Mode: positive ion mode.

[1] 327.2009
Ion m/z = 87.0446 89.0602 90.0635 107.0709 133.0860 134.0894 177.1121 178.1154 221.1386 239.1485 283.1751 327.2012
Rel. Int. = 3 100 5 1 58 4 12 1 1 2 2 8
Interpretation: Ion formula C14H31O8+; adduct and structure open. Likely class: Organooxygen compounds. RT = 1.9 min.
Peaks:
- 89.0602 C4H9O2+
- 177.1121 C8H17O4+
- 327.2012 precursor

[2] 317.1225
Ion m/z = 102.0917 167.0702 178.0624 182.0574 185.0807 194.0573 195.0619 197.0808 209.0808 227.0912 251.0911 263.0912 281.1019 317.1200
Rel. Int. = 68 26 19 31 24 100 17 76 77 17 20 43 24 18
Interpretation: Ion C14H21O8+, likely [M+H]+ of C14H20O8; structure open. RT = 1.9 min.
Peaks:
- 167.0702 C9H11O3+
- 178.0624 C10H10O3+•
- 182.0574 C9H10O4+•
- 185.0807 C9H13O4+
- 194.0573 C10H10O4+•
- 197.0808 C10H13O4+
- 209.0808 C11H13O4+
- 227.0912 C11H15O5+
- 251.0911 C13H15O5+
- 263.0912 C14H15O5+
- 281.1019 C14H17O6+
- 317.1200 precursor

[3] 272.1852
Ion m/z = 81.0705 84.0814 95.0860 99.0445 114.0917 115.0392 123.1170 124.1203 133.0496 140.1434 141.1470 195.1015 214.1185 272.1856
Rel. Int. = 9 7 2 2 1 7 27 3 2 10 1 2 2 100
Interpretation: Ion C14H26NO4+, likely [M+H]+ of C14H25NO4; structure open. RT = 1.9 min.
Peaks:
- 81.0705 C6H9+
- 84.0814 C5H10N+
- 95.0860 C7H11+
- 99.0445 C5H7O2+
- 114.0917 C6H12NO+
- 115.0392 C5H7O3+
- 123.1170 C9H15+
- 133.0496 C5H9O4+
- 140.1434 C9H18N+
- 195.1015 C11H15O3+
- 272.1856 precursor
Possible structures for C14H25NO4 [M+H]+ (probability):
- CC1(C)CC(OC(=O)CCCC(=O)O)CC(C)(C)N1: 0.39
- COC(=O)CCC(=O)OC1CC(C)(C)NC(C)(C)C1: 0.24
- CC(CC(=O)OC1CC(C)(C)NC(C)(C)C1)C(=O)O: 0.05
- something else: 0.32

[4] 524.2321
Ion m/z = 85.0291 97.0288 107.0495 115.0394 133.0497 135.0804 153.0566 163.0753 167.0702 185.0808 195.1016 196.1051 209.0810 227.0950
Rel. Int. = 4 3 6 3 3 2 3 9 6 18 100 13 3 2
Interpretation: Ion C22H38NO13+, likely [M+NH4]+ of C22H34O13; structure open. RT = 1.9 min.
Peaks:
- 85.0291 C4H5O2+
- 107.0495 C7H7O+
- 163.0753 C10H11O2+
- 167.0702 C9H11O3+
- 185.0808 C9H13O4+
- 195.1016 C11H15O3+

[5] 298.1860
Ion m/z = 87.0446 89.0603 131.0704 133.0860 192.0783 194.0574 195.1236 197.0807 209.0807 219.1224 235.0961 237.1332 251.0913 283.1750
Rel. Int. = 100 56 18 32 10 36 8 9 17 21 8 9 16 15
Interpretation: Ion C12H28NO7+, likely [M+NH4]+ of C12H24O7; structure open. RT = 1.9 min.
Peaks:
- 87.0446 C4H7O2+
- 89.0603 C4H9O2+
- 131.0704 C6H11O3+
- 195.1236 C8H19O5+
- 219.1224 C10H19O5+
- 237.1332 C10H21O6+
Possible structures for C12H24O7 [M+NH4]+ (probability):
- O=CCOCCOCCOCCOCCOCCO: 0.09
- COC(=O)CCOCCOCCOCCOCCO: 0.03
- something else: 0.88

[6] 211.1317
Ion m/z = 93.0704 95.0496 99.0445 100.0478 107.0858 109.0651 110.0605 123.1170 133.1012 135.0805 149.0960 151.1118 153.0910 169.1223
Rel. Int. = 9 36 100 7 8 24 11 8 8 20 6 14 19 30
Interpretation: Ion formula C12H19O3+; adduct and structure open. RT = 1.9 min.
Peaks:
- 93.0704 C7H9+
- 95.0496 C6H7O+
- 99.0445 C5H7O2+
- 107.0858 C8H11+
- 109.0651 C7H9O+
- 123.1170 C9H15+
- 135.0805 C9H11O+
- 149.0960 C10H13O+
- 151.1118 C10H15O+
- 153.0910 C9H13O2+
- 169.1223 C10H17O2+

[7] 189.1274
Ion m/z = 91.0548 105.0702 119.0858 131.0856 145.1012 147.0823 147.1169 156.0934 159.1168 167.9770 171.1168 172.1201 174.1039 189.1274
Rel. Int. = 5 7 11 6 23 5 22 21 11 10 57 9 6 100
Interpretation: Ion formula C13H17O+; adduct and structure open. RT = 2.0 min.
Peaks:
- 91.0548 C7H7+
- 105.0702 C8H9+
- 119.0858 C9H11+
- 131.0856 C10H11+
- 145.1012 C11H13+
- 147.1169 C11H15+
- 156.0934 C12H12+•
- 159.1168 C12H15+
- 171.1168 C13H15+
- 189.1274 precursor

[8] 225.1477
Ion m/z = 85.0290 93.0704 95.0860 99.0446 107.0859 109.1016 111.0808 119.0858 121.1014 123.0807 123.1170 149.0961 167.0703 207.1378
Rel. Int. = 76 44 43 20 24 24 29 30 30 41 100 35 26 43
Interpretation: Ion formula C13H21O3+; adduct and structure open. RT = 2.0 min.
Peaks:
- 85.0290 C4H5O2+
- 93.0704 C7H9+
- 95.0860 C7H11+
- 99.0446 C5H7O2+
- 107.0859 C8H11+
- 109.1016 C8H13+
- 111.0808 C7H11O+
- 119.0858 C9H11+
- 121.1014 C9H13+
- 123.0807 C8H11O+
- 123.1170 C9H15+
- 149.0961 C10H13O+
- 167.0703 C9H11O3+
- 207.1378 C13H19O2+

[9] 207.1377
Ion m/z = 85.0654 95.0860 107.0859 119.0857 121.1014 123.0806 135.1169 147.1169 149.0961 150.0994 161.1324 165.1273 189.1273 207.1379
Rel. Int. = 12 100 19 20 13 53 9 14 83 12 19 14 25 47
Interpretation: Ion formula C13H19O2+; adduct and structure open. RT = 2.0 min.
Peaks:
- 85.0654 C5H9O+
- 95.0860 C7H11+
- 107.0859 C8H11+
- 119.0857 C9H11+
- 121.1014 C9H13+
- 123.0806 C8H11O+
- 135.1169 C10H15+
- 147.1169 C11H15+
- 149.0961 C10H13O+
- 161.1324 C12H17+
- 165.1273 C11H17O+
- 189.1273 C13H17O+
- 207.1379 precursor

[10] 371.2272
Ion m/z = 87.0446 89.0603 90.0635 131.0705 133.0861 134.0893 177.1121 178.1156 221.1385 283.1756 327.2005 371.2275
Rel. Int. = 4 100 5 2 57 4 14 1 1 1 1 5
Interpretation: C16H34O9, seen as [M+H]+; assigned to Octaethylene glycol, OCCOCCOCCOCCOCCOCCOCCOCCO. RT = 2.0 min.
Peaks:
- 87.0446 C4H7O2+
- 89.0603 C4H9O2+ (*CCOCCO)
- 177.1121 C8H17O4+ (*CCOCCOCCOCCO)
- 371.2275 precursor
Possible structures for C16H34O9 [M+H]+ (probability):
- Octaethylene glycol, OCCOCCOCCOCCOCCOCCOCCOCCO: 0.92
- something else: 0.08

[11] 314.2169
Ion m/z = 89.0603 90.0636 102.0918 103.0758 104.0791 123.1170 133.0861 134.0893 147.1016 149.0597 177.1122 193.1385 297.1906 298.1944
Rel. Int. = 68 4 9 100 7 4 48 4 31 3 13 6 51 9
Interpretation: Ion C13H32NO7+, likely [M+NH4]+ of C13H28O7; structure open. RT = 2.0 min.
Peaks:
- 89.0603 C4H9O2+
- 103.0758 C5H11O2+
- 147.1016 C7H15O3+
- 297.1906 C13H29O7+
Possible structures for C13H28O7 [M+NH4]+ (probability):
- hexaethylene glycol monomethyl ether, COCCOCCOCCOCCOCCOCCO: 0.50
- something else: 0.50

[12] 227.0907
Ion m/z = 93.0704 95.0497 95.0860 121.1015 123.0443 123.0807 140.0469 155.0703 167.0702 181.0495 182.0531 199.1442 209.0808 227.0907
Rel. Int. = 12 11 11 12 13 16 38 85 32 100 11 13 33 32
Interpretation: Ion C11H15O5+, likely [M+H]+ of C11H14O5; structure open. RT = 2.0 min.
Peaks:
- 93.0704 C7H9+
- 95.0497 C6H7O+
- 95.0860 C7H11+
- 121.1015 C9H13+
- 123.0443 C7H7O2+
- 123.0807 C8H11O+
- 140.0469 C7H8O3+•
- 155.0703 C8H11O3+
- 167.0702 C9H11O3+
- 181.0495 C9H9O4+
- 209.0808 C11H13O4+
- 227.0907 precursor
Possible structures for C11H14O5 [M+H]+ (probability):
- COc1cc(C(=O)CCO)cc(OC)c1O: 0.40
- something else: 0.60

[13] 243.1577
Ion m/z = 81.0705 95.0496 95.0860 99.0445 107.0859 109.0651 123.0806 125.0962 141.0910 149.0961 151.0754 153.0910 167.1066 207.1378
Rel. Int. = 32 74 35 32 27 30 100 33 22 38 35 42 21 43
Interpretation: Ion C13H23O4+, likely [M+H]+ of C13H22O4; structure open. RT = 2.1 min.
Peaks:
- 81.0705 C6H9+
- 95.0496 C6H7O+
- 95.0860 C7H11+
- 99.0445 C5H7O2+
- 107.0859 C8H11+
- 109.0651 C7H9O+
- 123.0806 C8H11O+
- 125.0962 C8H13O+
- 141.0910 C8H13O2+
- 149.0961 C10H13O+
- 153.0910 C9H13O2+
- 167.1066 C10H15O2+
- 207.1378 C13H19O2+

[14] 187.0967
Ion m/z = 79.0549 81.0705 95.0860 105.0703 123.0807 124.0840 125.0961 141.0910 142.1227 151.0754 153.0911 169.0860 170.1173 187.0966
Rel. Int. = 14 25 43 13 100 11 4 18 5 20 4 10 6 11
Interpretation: Ion formula C9H15O4+; adduct and structure open. RT = 2.1 min.
Peaks:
- 79.0549 C6H7+
- 81.0705 C6H9+
- 95.0860 C7H11+
- 105.0703 C8H9+
- 123.0807 C8H11O+
- 125.0961 C8H13O+
- 141.0910 C8H13O2+
- 151.0754 C9H11O2+
- 169.0860 C9H13O3+
- 187.0966 precursor

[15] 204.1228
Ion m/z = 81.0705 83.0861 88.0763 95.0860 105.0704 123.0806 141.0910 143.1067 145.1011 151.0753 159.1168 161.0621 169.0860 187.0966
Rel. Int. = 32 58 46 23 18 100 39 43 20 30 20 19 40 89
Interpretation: Ion formula C9H18NO4+; adduct and structure open. RT = 2.1 min.
Peaks:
- 81.0705 C6H9+
- 83.0861 C6H11+
- 95.0860 C7H11+
- 105.0704 C8H9+
- 123.0806 C8H11O+
- 141.0910 C8H13O2+
- 143.1067 C8H15O2+
- 151.0753 C9H11O2+
- 169.0860 C9H13O3+
- 187.0966 C9H15O4+

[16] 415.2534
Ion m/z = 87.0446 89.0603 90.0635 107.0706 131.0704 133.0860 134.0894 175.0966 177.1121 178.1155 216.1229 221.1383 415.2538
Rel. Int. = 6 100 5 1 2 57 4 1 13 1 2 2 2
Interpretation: [M+H]+ of C18H38O10. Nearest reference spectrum Nonaethylene glycol, OCCOCCOCCOCCOCCOCCOCCOCCOCCO; the fit is partial, so an isomer is as likely. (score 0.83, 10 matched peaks). RT = 2.2 min.
Peaks:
- 87.0446 C4H7O2+
- 89.0603 C4H9O2+
- 107.0706 C4H11O3+
- 131.0704 C6H11O3+
- 175.0966 C8H15O4+
- 177.1121 C8H17O4+
- 221.1383 C10H21O5+
- 415.2538 precursor

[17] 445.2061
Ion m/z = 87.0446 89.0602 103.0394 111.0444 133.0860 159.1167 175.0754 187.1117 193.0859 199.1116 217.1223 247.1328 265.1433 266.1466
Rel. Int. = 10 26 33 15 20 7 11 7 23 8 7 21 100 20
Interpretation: C21H32O10, [M+H]+: C1OC2(C)CC(OC3OC(CO)C(O)C(O)C3O)CC1(C)C2(O)C=CC(C)=CC(=O)O or an isomer (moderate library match). RT = 2.2 min.
Peaks:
- 111.0444 C6H7O2+
- 159.1167 C12H15+
- 175.0754 C11H11O2+
- 187.1117 C13H15O+
- 193.0859 C11H13O3+
- 199.1116 C14H15O+
- 217.1223 C14H17O2+
- 247.1328 C15H19O3+
- 265.1433 C15H21O4+

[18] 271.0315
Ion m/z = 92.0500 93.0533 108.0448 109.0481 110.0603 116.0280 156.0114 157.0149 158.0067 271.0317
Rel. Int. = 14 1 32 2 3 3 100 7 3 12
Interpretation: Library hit: sulfamethizole; C9H10N4O2S2; [M+H]+; Cc1nnc(NS(=O)(=O)c2ccc(N)cc2)s1. Isomers are not excluded. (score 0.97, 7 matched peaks). RT = 2.2 min.
Peaks:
- 92.0500 C6H6N+ (*c1ccc(N)cc1)
- 108.0448 C6H6NO+
- 116.0280 C3H6N3S+
- 156.0114 C6H6NO2S+ (*S(=O)(=O)c1ccc(N)cc1)
- 271.0317 precursor

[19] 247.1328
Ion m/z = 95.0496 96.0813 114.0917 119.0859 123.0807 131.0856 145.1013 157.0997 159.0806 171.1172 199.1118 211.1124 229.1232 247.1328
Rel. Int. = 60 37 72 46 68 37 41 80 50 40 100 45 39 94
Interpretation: Ion formula C15H19O3+; adduct and structure open. RT = 2.2 min.
Peaks:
- 95.0496 C6H7O+
- 119.0859 C9H11+
- 123.0807 C8H11O+
- 131.0856 C10H11+
- 145.1013 C11H13+
- 159.0806 C11H11O+
- 171.1172 C13H15+
- 199.1118 C14H15O+
- 211.1124 C15H15O+
- 229.1232 C15H17O2+
- 247.1328 precursor

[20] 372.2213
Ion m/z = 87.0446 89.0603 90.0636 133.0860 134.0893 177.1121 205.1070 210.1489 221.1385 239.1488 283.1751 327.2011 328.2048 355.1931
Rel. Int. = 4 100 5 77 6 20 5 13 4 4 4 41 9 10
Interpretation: Ion C15H34NO9+, likely [M+NH4]+ of C15H30O9; structure open. RT = 2.2 min.
Peaks:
- 87.0446 C4H7O2+
- 89.0603 C4H9O2+
- 177.1121 C8H17O4+
- 210.1489 C12H20NO2+
- 239.1488 C10H23O6+
- 283.1751 C12H27O7+
- 327.2011 C14H31O8+
Possible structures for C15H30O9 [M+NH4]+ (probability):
- O=C(O)CCOCCOCCOCCOCCOCCOCCO: 0.43
- COC(=O)COCCOCCOCCOCCOCCOCCO: 0.09
- something else: 0.48

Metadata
Source given for the study: environmental samples
MS platform: Q Exactive
Preparation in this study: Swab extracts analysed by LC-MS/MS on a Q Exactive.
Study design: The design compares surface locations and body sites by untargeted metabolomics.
Sample metadata: area: back; material: car surface swab
Study: MS Human habitat Group 3
Tags: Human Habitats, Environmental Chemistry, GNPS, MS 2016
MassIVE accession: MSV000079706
